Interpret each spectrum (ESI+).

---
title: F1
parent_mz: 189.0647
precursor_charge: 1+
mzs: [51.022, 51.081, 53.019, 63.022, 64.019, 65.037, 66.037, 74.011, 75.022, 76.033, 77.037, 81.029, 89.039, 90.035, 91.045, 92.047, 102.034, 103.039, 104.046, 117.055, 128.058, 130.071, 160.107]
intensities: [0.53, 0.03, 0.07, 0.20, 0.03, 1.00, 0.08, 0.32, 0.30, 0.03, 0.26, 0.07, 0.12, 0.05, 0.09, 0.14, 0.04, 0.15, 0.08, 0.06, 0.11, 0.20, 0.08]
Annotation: Ion formula C10H9N2O2+; adduct and structure open. RT 89 s.
Peak formulas, by exact mass: 90.035 C6H4N+ (C4H5NO2 lost); 89.039 C7H5+; 77.037 C6H5+; 65.037 C5H5+; 63.022 C5H3+; 51.022 C4H3+

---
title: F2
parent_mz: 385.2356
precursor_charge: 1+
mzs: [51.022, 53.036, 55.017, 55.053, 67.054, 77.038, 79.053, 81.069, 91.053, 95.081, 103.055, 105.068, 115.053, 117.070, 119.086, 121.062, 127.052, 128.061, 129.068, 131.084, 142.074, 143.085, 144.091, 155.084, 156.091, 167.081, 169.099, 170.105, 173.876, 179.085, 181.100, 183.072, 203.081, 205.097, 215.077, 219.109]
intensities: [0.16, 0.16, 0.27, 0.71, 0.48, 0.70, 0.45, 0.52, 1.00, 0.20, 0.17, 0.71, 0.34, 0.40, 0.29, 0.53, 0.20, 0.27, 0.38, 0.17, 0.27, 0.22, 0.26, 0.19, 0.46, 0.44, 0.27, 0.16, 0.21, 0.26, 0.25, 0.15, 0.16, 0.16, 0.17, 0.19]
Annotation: C24H33O4+; most likely C24H32O4 as [M+H]+. No structure assigned. RT 111 s.
Peak formulas, by exact mass: 181.100 C14H13+; 179.085 C14H11+; 169.099 C13H13+; 155.084 C12H11+; 143.085 C11H11+; 131.084 C10H11+; 129.068 C10H9+; 127.052 C10H7+; 119.086 C9H11+; 117.070 C9H9+; 115.053 C9H7+; 105.068 C8H9+; 103.055 C8H7+; 91.053 C7H7+; 81.069 C6H9+; 79.053 C6H7+; 77.038 C6H5+; 67.054 C5H7+; 55.053 C4H7+; 55.017 C3H3O+; 51.022 C4H3+
Candidates for C24H32O4 [M+H]+, with the chance of each: 0.39 Etynodiol diacetate, C#CC1(OC(C)=O)CCC2C3CCC4=CC(OC(C)=O)CCC4C3CCC21C; 0.21 Resibufogenin, CC12CCC(O)CC1CCC1C2CCC2(C)C(c3ccc(=O)oc3)CC3OC312; 0.10 C=C1CC2C(CCC3(C)C2CCC3(OC(C)=O)C(C)=O)C2(C)CCC(=O)C=C12; 0.10 CC12CCC(=O)C=C1CC(CO)C1C2CCC2(C)C1C1CC1C21CCC(=O)O1; 0.03 C=C1CC2C3CCC4=CC(=O)CCC4(C)C3CCC2(C)C1(OC(C)=O)C(C)=O; 0.17 something else

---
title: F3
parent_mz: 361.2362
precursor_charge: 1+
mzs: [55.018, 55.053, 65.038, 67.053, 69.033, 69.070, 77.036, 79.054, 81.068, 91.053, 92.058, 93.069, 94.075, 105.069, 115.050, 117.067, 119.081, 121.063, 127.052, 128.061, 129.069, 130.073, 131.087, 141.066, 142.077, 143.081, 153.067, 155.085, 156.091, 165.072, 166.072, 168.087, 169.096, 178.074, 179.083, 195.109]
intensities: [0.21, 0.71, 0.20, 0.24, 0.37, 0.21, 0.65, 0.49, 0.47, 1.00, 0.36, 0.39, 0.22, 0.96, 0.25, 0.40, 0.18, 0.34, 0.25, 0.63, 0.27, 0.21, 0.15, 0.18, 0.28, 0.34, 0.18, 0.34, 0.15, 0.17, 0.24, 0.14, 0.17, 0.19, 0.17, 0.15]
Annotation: C22H33O4+; most likely C22H32O4 as [M+H]+. No structure assigned. RT 102 s.
Peak formulas, by exact mass: 155.085 C12H11+; 129.069 C10H9+; 105.069 C8H9+; 93.069 C7H9+; 91.053 C7H7+; 81.068 C6H9+; 79.054 C6H7+; 69.070 C5H9+; 69.033 C4H5O+; 67.053 C5H7+; 65.038 C5H5+; 55.053 C4H7+; 55.018 C3H3O+

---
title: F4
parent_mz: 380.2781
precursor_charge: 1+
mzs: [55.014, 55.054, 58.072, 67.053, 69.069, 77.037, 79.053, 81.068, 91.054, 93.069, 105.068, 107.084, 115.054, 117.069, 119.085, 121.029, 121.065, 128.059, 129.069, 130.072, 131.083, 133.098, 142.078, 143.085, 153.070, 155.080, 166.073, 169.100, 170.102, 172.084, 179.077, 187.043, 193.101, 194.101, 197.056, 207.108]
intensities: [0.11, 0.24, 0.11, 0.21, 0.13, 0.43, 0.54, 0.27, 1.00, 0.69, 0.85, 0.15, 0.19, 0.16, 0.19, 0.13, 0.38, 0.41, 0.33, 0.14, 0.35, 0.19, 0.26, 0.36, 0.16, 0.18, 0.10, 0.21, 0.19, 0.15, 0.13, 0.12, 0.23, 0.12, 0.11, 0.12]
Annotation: Ion formula C22H38NO4+; adduct and structure open. RT 102 s.
Peak formulas, by exact mass: 193.101 C15H13+; 169.100 C13H13+; 153.070 C12H9+; 143.085 C11H11+; 129.069 C10H9+; 121.065 C8H9O+; 121.029 C7H5O2+; 119.085 C9H11+; 117.069 C9H9+; 115.054 C9H7+; 107.084 C8H11+; 105.068 C8H9+; 93.069 C7H9+; 91.054 C7H7+; 79.053 C6H7+; 77.037 C6H5+; 69.069 C5H9+; 67.053 C5H7+; 55.054 C4H7+

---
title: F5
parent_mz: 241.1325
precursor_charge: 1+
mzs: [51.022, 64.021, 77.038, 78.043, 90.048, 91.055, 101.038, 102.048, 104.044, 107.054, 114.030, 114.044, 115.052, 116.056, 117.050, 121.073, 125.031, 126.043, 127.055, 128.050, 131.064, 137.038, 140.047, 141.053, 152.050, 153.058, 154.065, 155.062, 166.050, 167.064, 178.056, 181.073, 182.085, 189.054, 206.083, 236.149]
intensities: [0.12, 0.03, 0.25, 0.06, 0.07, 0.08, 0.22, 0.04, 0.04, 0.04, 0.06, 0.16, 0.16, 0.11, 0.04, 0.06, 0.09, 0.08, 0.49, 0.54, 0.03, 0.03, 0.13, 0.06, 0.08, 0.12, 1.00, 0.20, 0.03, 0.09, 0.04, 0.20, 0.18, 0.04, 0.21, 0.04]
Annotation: C15H17N2O+; most likely C15H16N2O as [M+H]+. No structure assigned. RT 73 s.
Peak formulas, by exact mass: 154.065 C11H8N+ (C4H9NO lost); 152.050 C11H6N+ (C4H11NO lost); 128.050 C9H6N+; 127.055 C10H7+; 101.038 C8H5+; 91.055 C7H7+; 77.038 C6H5+; 51.022 C4H3+

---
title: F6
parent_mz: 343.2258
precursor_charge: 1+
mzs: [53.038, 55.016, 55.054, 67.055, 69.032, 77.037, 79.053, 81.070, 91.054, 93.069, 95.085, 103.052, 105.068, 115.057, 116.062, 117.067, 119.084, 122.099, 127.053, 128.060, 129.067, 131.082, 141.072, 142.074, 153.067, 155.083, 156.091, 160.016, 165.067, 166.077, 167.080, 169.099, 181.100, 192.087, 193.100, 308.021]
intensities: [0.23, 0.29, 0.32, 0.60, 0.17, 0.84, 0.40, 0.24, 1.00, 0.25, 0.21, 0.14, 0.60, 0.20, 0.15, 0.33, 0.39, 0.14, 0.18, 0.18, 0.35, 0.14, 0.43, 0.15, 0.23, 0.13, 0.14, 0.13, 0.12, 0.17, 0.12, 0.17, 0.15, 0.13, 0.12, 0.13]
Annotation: Ion formula C22H31O3+; adduct and structure open. RT 102 s.
Peak formulas, by exact mass: 181.100 C14H13+; 127.053 C10H7+; 119.084 C9H11+; 105.068 C8H9+; 95.085 C7H11+; 93.069 C7H9+; 91.054 C7H7+; 81.070 C6H9+; 79.053 C6H7+; 77.037 C6H5+; 69.032 C4H5O+; 67.055 C5H7+; 55.054 C4H7+; 53.038 C4H5+

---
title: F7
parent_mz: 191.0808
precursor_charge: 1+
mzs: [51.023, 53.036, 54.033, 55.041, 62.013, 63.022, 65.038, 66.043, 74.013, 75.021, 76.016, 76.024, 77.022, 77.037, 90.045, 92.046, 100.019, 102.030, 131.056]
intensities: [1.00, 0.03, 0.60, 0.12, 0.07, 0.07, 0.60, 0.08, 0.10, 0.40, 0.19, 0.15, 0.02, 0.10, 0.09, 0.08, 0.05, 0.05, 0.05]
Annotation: C10H11N2O2+; most likely C10H10N2O2 as [M+H]+. No structure assigned. RT 66 s.
Peak formulas, by exact mass: 77.037 C6H5+; 65.038 C5H5+; 63.022 C5H3+; 54.033 C3H4N+; 51.023 C4H3+

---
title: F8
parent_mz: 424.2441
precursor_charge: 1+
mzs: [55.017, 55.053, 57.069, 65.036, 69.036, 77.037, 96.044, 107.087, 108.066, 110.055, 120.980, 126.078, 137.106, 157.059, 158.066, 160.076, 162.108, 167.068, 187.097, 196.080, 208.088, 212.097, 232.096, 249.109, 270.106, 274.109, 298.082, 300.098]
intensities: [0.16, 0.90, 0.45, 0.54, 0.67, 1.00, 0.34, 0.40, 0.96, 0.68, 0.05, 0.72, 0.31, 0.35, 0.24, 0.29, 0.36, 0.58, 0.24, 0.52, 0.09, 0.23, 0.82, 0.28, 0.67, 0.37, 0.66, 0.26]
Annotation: Ion formula C24H35NNaO4+; adduct and structure open. Another ion of the same compound would help confirm this. RT 100 s.
Peak formulas, by exact mass: 274.109 C15H16NO4+; 232.096 C13H14NO3+; 187.097 C9H15O4+; 167.068 C7H12NaO3+; 160.076 C10H10NO+; 108.066 C3H10NO3+; 107.087 C8H11+; 96.044 C5H6NO+; 57.069 C4H9+; 55.053 C4H7+

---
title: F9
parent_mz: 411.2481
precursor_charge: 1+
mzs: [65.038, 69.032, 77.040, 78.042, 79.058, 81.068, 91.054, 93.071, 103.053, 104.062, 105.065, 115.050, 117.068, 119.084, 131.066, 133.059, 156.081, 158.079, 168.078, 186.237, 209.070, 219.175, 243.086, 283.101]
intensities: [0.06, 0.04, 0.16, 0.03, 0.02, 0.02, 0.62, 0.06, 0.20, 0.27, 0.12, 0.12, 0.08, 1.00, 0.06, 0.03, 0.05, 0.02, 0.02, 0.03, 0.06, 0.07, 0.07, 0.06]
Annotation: Ion formula C24H36NaO4+; adduct and structure open. Another ion of the same compound would help confirm this. RT 133 s.
Peak formulas, by exact mass: 219.175 C15H23O+; 93.071 C7H9+; 91.054 C7H7+; 77.040 C6H5+; 65.038 C5H5+

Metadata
Species: Antarctic bacteria
MS platform: Agilent QTOF
Medium: M1
Title: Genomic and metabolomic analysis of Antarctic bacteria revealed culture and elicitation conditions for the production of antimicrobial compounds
